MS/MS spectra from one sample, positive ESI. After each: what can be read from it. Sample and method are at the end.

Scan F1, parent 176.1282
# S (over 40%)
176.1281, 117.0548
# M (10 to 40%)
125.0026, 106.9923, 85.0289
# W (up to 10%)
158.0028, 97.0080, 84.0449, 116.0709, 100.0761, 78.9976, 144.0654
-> Ion formula C8H18NO3+; adduct and structure open. Estimated probability 0.94. Elutes at 0.8 min.
Possible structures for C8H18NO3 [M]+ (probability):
[(2R)-2-hydroxy-4-methoxy-4-oxobutyl]-trimethylazanium, COC(=O)CC(O)C[N+](C)(C)C 0.30
not listed 0.70
Assigned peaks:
84.0449 = C4H6NO+
85.0289 = C4H5O2+
116.0709 = C5H10NO2+
117.0548 = C5H9O3+
176.1281 = precursor

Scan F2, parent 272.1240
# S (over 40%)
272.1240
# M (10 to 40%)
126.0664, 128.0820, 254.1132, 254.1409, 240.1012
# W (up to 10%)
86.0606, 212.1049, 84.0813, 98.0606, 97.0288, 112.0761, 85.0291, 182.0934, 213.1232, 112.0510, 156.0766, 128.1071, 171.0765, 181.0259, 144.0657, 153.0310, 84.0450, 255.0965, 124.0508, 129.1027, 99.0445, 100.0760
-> Best ion formula, uncertain: C11H18N3O5+. Estimated probability 0.85. Elutes at 0.8 min.
Assigned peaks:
84.0450 = C4H6NO+
84.0813 = C5H10N+
85.0291 = C4H5O2+
86.0606 = C4H8NO+
97.0288 = C5H5O2+
98.0606 = C5H8NO+
99.0445 = C5H7O2+
100.0760 = C5H10NO+
112.0510 = C4H6N3O+
112.0761 = C6H10NO+
124.0508 = C5H6N3O+
126.0664 = C5H8N3O+
128.0820 = C5H10N3O+
128.1071 = C7H14NO+
129.1027 = C6H13N2O+
144.0657 = C6H10NO3+
156.0766 = C6H10N3O2+
171.0765 = C7H11N2O3+
182.0934 = C8H12N3O2+
213.1232 = C10H17N2O3+
254.1132 = C11H16N3O4+
272.1240 = precursor

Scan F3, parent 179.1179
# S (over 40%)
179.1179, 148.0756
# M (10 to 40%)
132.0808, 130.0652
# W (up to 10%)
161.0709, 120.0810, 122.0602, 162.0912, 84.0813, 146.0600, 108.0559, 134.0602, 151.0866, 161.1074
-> Level 3: related to the [M+H]+ ion of alline, CN1CCC2(O)c3ccccc3NC12, with -C (-12.0000 Da). Formula C10H14N2O, [M+H]+. The scaffold is a hypothesis. Elutes at 0.8 min.
Assigned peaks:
120.0810 = C8H10N+
122.0602 = C7H8NO+
130.0652 = C9H8N+
132.0808 = C9H10N+
134.0602 = C8H8NO+
148.0756 = C9H10NO+
161.1074 = C10H13N2+
179.1179 = precursor

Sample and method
Source given for the study: environmental samples
MS platform: Q Exactive
Study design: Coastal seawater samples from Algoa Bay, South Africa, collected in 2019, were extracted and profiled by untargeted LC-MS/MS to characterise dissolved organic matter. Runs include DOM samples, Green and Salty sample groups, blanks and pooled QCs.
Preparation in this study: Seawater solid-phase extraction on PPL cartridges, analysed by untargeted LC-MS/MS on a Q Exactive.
Material: coastal sea water DOM
Extract: PPL solid-phase extraction
Data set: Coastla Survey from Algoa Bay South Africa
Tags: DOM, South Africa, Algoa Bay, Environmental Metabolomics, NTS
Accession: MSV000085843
